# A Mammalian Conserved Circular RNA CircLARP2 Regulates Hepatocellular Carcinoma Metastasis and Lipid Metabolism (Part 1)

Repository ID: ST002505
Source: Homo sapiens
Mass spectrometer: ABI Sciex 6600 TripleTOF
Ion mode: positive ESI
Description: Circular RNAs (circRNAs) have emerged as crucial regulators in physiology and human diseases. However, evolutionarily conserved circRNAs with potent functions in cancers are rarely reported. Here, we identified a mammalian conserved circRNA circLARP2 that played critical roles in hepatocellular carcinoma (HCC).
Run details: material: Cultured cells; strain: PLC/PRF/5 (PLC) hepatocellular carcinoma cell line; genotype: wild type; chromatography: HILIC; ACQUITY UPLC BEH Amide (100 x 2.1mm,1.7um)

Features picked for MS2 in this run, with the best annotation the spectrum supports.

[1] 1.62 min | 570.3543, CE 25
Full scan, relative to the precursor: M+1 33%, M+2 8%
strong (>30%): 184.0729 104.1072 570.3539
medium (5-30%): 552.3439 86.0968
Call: Fragments are those of a lysophosphatidylcholine. Mass fits LPC 22:5, C30H52NO7P, as [M+H]+.
Peak formulas, by exact mass: 570.3539 C30H53NO7P+ (precursor) | 552.3439 C30H51NO6P+ | 184.0729 C5H15NO4P+ | 104.1072 C5H14NO+ | 86.0968 C5H12N+

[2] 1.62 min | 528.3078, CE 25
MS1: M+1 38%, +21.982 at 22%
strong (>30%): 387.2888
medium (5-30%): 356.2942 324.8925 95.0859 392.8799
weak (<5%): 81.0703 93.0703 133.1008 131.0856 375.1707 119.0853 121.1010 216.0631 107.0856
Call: lysophosphatidylethanolamine; LPE 22:5; C27H46NO7P; [M+H]+.
Peak formulas, by exact mass: 387.2888 C25H39O3+ | 356.2942 C24H38NO+ | 133.1008 C10H13+ | 131.0856 C10H11+ | 95.0859 C7H11+ | 93.0703 C7H9+ | 81.0703 C6H9+

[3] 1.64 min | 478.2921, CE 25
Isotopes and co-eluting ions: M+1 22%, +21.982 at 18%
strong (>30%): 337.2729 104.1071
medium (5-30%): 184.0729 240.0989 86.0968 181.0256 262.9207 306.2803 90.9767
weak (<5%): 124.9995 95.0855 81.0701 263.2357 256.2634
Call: Composition C23H45NO7P+; not identified further. Class: Glycerophospholipids.
Peak formulas, by exact mass: 337.2729 C21H37O3+ | 306.2803 C20H36NO+ | 240.0989 C8H19NO5P+ | 184.0729 C5H15NO4P+ | 181.0256 C5H10O5P+ | 124.9995 C2H6O4P+ | 104.1071 C5H14NO+ | 95.0855 C7H11+ | 86.0968 C5H12N+

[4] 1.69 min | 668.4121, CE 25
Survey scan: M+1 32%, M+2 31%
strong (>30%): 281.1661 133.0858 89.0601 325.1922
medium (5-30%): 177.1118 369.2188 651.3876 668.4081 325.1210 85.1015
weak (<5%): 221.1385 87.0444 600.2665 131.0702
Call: Level 3: related to the [M+NH4]+ ion of Nonoxynol-9, CCCCCCCCCc1ccc(OCCOCCOCCOCCOCCOCCOCCOCCOCCO)cc1, with +Cl -H (+33.9610 Da). Formula C33H59ClO10, [M+NH4]+. The scaffold is a hypothesis.
Peak formulas, by exact mass: 668.4081 C33H63ClNO10+ (precursor) | 651.3876 C33H60ClO10+ | 325.1922 C19H30ClO2+ | 281.1661 C17H26ClO+ | 221.1385 C10H21O5+ | 177.1118 C8H17O4+ | 133.0858 C6H13O3+ | 131.0702 C6H11O3+ | 89.0601 C4H9O2+ | 87.0444 C4H7O2+ | 85.1015 C6H13+

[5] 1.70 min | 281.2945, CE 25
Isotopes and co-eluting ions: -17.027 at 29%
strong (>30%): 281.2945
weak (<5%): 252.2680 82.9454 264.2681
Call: Composition C18H37N2+; not identified further.
Peak formulas, by exact mass: 281.2945 C18H37N2+ (precursor) | 264.2681 C18H34N+ | 252.2680 C17H34N+

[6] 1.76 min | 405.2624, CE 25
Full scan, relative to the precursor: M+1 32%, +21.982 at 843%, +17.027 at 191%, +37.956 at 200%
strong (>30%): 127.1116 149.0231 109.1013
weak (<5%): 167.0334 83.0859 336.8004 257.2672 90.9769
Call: Likely formula C24H36O5 ([M+H]+, ion C24H37O5+). Class: Benzene and substituted derivatives.
Peak formulas, by exact mass: 149.0231 C8H5O3+ | 127.1116 C8H15O+ | 109.1013 C8H13+

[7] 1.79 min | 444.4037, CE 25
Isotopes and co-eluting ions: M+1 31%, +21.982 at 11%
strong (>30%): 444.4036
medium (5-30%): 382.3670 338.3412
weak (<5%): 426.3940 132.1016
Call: Composition C26H54NO4+; not identified further.
Ranked candidates for C26H53NO4 [M+H]+: CCCCCCCCC=CCCCCCCCCN(CCOCCO)CCOCCO (0.17) | something else (0.83)
Peak formulas, by exact mass: 444.4036 C26H54NO4+ (precursor) | 426.3940 C26H52NO3+ | 382.3670 C24H48NO2+ | 338.3412 C22H44NO+ | 132.1016 C6H14NO2+

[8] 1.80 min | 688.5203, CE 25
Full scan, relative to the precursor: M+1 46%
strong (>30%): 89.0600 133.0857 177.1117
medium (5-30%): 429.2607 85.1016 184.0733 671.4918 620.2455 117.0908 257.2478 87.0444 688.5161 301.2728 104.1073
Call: Composition C34H74NO12+; not identified further. Class: Organooxygen compounds.
Peak formulas, by exact mass: 688.5161 C34H74NO12+ (precursor) | 257.2478 C16H33O2+ | 184.0733 C9H12O4+• | 177.1117 C8H17O4+ | 133.0857 C6H13O3+ | 117.0908 C6H13O2+ | 89.0600 C4H9O2+ | 87.0444 C4H7O2+ | 85.1016 C6H13+

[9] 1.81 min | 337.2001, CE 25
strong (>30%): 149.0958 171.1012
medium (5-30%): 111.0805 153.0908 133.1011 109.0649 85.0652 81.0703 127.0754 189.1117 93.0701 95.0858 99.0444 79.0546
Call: Composition C19H29O5+; not identified further. May be an in-source fragment.
Peak formulas, by exact mass: 189.1117 C9H17O4+ | 171.1012 C9H15O3+ | 153.0908 C9H13O2+ | 149.0958 C10H13O+ | 133.1011 C10H13+ | 127.0754 C7H11O2+ | 111.0805 C7H11O+ | 109.0649 C7H9O+ | 99.0444 C5H7O2+ | 95.0858 C7H11+ | 93.0701 C7H9+ | 85.0652 C5H9O+ | 81.0703 C6H9+ | 79.0546 C6H7+

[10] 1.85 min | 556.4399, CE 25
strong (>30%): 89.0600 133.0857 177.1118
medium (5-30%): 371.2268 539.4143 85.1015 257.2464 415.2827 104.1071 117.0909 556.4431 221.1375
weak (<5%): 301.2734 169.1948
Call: Composition C28H62NO9+; not identified further. Class: Organooxygen compounds.
Peak formulas, by exact mass: 556.4431 C28H62NO9+ (precursor) | 539.4143 C28H59O9+ | 371.2268 C16H35O9+ | 301.2734 C18H37O3+ | 177.1118 C8H17O4+ | 169.1948 C12H25+ | 133.0857 C6H13O3+ | 117.0909 C6H13O2+ | 89.0600 C4H9O2+ | 85.1015 C6H13+

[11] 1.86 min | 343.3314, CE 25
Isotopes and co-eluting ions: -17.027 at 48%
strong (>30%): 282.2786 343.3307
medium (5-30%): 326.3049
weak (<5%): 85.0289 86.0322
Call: Likely formula C20H42N2O2 ([M+H]+, ion C20H43N2O2+).
Ranked candidates for C20H42N2O2 [M+H]+: N-[2-(2-hydroxyethylamino)ethyl]hexadecanamide, CCCCCCCCCCCCCCCC(=O)NCCNCCO (0.16) | CCCCCCCCCCCCCCCC(=O)N(CCN)CCO (in silico) (0.06) | something else (0.78)
Peak formulas, by exact mass: 343.3307 C20H43N2O2+ (precursor) | 326.3049 C20H40NO2+ | 282.2786 C18H36NO+

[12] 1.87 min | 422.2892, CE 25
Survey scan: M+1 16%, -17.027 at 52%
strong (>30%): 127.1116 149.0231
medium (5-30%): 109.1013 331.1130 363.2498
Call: Best ion formula, uncertain: C24H40NO5+. Another ion of the same compound would help confirm this.
Peak formulas, by exact mass: 149.0231 C8H5O3+ | 127.1116 C8H15O+ | 109.1013 C8H13+

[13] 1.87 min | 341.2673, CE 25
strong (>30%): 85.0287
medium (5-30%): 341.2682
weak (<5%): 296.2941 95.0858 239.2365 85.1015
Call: Composition C20H37O4+; not identified further.
Peak formulas, by exact mass: 341.2682 C20H37O4+ (precursor) | 85.0287 C4H5O2+

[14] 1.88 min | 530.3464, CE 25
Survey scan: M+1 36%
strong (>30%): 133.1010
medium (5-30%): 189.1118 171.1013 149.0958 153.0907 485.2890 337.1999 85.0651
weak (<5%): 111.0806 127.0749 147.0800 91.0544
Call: Composition C31H48NO6+; not identified further. Class: Benzene and substituted derivatives.
Peak formulas, by exact mass: 485.2890 C29H41O6+ | 189.1118 C9H17O4+ | 171.1013 C9H15O3+ | 153.0907 C9H13O2+ | 149.0958 C10H13O+ | 133.1010 C10H13+ | 111.0806 C7H11O+ | 85.0651 C5H9O+

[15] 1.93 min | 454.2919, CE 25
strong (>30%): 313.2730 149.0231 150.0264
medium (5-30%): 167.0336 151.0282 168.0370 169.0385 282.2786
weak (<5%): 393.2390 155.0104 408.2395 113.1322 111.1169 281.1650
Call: Composition C21H45NO7P+; not identified further. Class: Glycerophospholipids.
Peak formulas, by exact mass: 313.2730 C19H37O3+ | 282.2786 C18H36NO+ | 167.0336 C8H7O4+ | 149.0231 C8H5O3+

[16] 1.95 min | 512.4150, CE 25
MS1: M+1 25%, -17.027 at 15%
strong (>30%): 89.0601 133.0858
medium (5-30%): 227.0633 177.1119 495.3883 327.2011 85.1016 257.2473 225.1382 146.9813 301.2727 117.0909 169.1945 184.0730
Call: Composition C26H58NO8+; not identified further. Class: Organooxygen compounds.
Peak formulas, by exact mass: 495.3883 C26H55O8+ | 327.2011 C14H31O8+ | 257.2473 C16H33O2+ | 177.1119 C8H17O4+ | 169.1945 C12H25+ | 133.0858 C6H13O3+ | 117.0909 C6H13O2+ | 89.0601 C4H9O2+ | 85.1016 C6H13+

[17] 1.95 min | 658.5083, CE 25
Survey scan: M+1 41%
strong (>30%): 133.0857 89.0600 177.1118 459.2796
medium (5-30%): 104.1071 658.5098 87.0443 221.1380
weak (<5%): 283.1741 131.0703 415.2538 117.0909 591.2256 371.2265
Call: Composition C33H72NO11+; not identified further. Class: Organooxygen compounds.
Peak formulas, by exact mass: 658.5098 C33H72NO11+ (precursor) | 459.2796 C20H43O11+ | 221.1380 C10H21O5+ | 177.1118 C8H17O4+ | 133.0857 C6H13O3+ | 131.0703 C6H11O3+ | 89.0600 C4H9O2+ | 87.0443 C4H7O2+

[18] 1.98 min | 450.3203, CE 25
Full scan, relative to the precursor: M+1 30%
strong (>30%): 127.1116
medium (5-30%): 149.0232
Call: Composition C26H44NO5+; not identified further.
Peak formulas, by exact mass: 149.0232 C8H5O3+ | 127.1116 C8H15O+

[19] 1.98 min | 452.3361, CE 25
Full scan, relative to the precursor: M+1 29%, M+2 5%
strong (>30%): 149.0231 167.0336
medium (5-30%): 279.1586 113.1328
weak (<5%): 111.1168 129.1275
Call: Likely formula C26H42O5 ([M+NH4]+, ion C26H46NO5+). Class: Benzene and substituted derivatives.
Peak formulas, by exact mass: 279.1586 C16H23O4+ | 167.0336 C8H7O4+ | 149.0231 C8H5O3+ | 113.1328 C8H17+

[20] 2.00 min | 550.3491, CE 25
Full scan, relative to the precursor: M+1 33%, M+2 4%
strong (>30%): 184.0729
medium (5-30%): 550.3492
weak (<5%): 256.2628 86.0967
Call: Composition C27H53NO8P+; not identified further. Class: Glycerophospholipids.
Peak formulas, by exact mass: 550.3492 C27H53NO8P+ (precursor) | 184.0729 C5H15NO4P+

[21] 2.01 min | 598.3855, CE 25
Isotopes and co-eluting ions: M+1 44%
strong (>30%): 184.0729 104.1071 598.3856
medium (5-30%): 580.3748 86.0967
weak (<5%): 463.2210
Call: [M+H]+ of LPC 24:5, C32H56NO7P (rule-based lipid annotation).
Peak formulas, by exact mass: 598.3856 C32H57NO7P+ (precursor) | 580.3748 C32H55NO6P+ | 184.0729 C5H15NO4P+ | 104.1071 C5H14NO+ | 86.0967 C5H12N+

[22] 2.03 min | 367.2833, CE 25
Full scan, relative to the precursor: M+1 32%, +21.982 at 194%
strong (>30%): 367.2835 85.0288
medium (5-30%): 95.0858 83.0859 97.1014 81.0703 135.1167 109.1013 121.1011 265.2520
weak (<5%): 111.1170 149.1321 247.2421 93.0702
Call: Composition C22H39O4+; not identified further.
Peak formulas, by exact mass: 367.2835 C22H39O4+ (precursor) | 265.2520 C18H33O+ | 247.2421 C18H31+ | 149.1321 C11H17+ | 135.1167 C10H15+ | 121.1011 C9H13+ | 111.1170 C8H15+ | 109.1013 C8H13+ | 97.1014 C7H13+ | 95.0858 C7H11+ | 93.0702 C7H9+ | 85.0288 C4H5O2+ | 83.0859 C6H11+ | 81.0703 C6H9+

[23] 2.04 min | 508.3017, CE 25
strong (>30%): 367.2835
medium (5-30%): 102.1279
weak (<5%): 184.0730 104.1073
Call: Likely formula C24H46NO8P ([M+H]+, ion C24H47NO8P+). Class: Glycerophospholipids.
Ranked candidates for C24H46NO8P [M+H]+: CCCCCCCCC=CCCCCCCCC(=O)OCC(COP(=O)(O)OCCN)OC=O (in silico) (0.07) | CCCCCCCCC=CCCCCCCCC(=O)OC(COC=O)COP(=O)(O)OCCN (in silico) (0.04) | something else (0.89)
Peak formulas, by exact mass: 367.2835 C22H39O4+ | 102.1279 C6H16N+

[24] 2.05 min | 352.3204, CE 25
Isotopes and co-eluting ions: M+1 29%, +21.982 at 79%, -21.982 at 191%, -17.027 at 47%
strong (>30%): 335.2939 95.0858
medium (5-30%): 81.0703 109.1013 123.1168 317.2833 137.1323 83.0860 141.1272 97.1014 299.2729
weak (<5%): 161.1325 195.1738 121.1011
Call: Composition C22H42NO2+; not identified further.
Peak formulas, by exact mass: 335.2939 C22H39O2+ | 317.2833 C22H37O+ | 299.2729 C22H35+ | 195.1738 C13H23O+ | 161.1325 C12H17+ | 141.1272 C9H17O+ | 137.1323 C10H17+ | 123.1168 C9H15+ | 121.1011 C9H13+ | 109.1013 C8H13+ | 97.1014 C7H13+ | 95.0858 C7H11+ | 83.0860 C6H11+ | 81.0703 C6H9+

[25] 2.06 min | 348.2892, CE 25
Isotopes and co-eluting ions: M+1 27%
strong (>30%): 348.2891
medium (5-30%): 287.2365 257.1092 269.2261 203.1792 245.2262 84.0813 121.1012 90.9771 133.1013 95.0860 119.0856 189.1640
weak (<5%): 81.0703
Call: Composition C22H38NO2+; not identified further.
Peak formulas, by exact mass: 348.2891 C22H38NO2+ (precursor) | 287.2365 C20H31O+ | 269.2261 C20H29+ | 245.2262 C18H29+ | 203.1792 C15H23+ | 189.1640 C14H21+ | 133.1013 C10H13+ | 121.1012 C9H13+ | 119.0856 C9H11+ | 95.0860 C7H11+ | 84.0813 C5H10N+ | 81.0703 C6H9+

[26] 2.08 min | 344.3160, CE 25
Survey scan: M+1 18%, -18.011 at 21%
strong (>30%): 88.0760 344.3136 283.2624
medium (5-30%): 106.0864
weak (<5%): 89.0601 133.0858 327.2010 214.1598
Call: Likely formula C20H41NO3 ([M+H]+, ion C20H42NO3+). Class: Fatty Acyls.
Ranked candidates for C20H41NO3 [M+H]+: N,N-bis(2-hydroxyethyl)hexadecanamide, CCCCCCCCCCCCCCCC(=O)N(CCO)CCO (0.22) | 2-(2-hydroxyethylamino)ethyl hexadecanoate, CCCCCCCCCCCCCCCC(=O)OCCNCCO (in silico) (0.04) | something else (0.74)
Peak formulas, by exact mass: 344.3136 C20H42NO3+ (precursor) | 283.2624 C18H35O2+ | 106.0864 C4H12NO2+ | 88.0760 C4H10NO+

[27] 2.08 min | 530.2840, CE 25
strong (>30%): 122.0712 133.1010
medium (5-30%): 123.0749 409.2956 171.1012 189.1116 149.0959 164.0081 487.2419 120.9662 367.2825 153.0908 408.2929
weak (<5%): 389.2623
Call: [M+Na]+ of PE 19:1, C24H46NO8P. Another ion of the same compound would help confirm this.
Peak formulas, by exact mass: 487.2419 C22H41NaO8P+ | 367.2825 C20H40NaO4+ | 189.1116 C9H17O4+ | 171.1012 C9H15O3+ | 164.0081 C2H8NNaO4P+ | 153.0908 C9H13O2+ | 149.0959 C10H13O+ | 133.1010 C10H13+

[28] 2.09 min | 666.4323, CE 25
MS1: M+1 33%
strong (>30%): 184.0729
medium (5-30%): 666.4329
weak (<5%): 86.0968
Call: Composition C33H65NO10P+; not identified further. Class: Glycerophospholipids.
Peak formulas, by exact mass: 666.4329 C33H65NO10P+ (precursor) | 184.0729 C5H15NO4P+

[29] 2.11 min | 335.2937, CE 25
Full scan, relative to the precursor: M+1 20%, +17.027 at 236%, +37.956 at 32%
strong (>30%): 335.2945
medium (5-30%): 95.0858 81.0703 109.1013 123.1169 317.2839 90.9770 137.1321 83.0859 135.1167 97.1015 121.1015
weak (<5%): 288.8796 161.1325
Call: Composition C22H39O2+; not identified further. Co-elutes with 24, which gives this ion as a fragment: possibly formed in the source.
Peak formulas, by exact mass: 335.2945 C22H39O2+ (precursor) | 317.2839 C22H37O+ | 161.1325 C12H17+ | 137.1321 C10H17+ | 135.1167 C10H15+ | 123.1169 C9H15+ | 121.1015 C9H13+ | 109.1013 C8H13+ | 97.1015 C7H13+ | 95.0858 C7H11+ | 83.0859 C6H11+ | 81.0703 C6H9+

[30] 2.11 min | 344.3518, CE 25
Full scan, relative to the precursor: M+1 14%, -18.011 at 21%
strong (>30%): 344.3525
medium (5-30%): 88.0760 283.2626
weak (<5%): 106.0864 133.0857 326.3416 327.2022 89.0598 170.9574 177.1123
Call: Composition C21H46NO2+; not identified further.
Peak formulas, by exact mass: 344.3525 C21H46NO2+ (precursor) | 326.3416 C21H44NO+
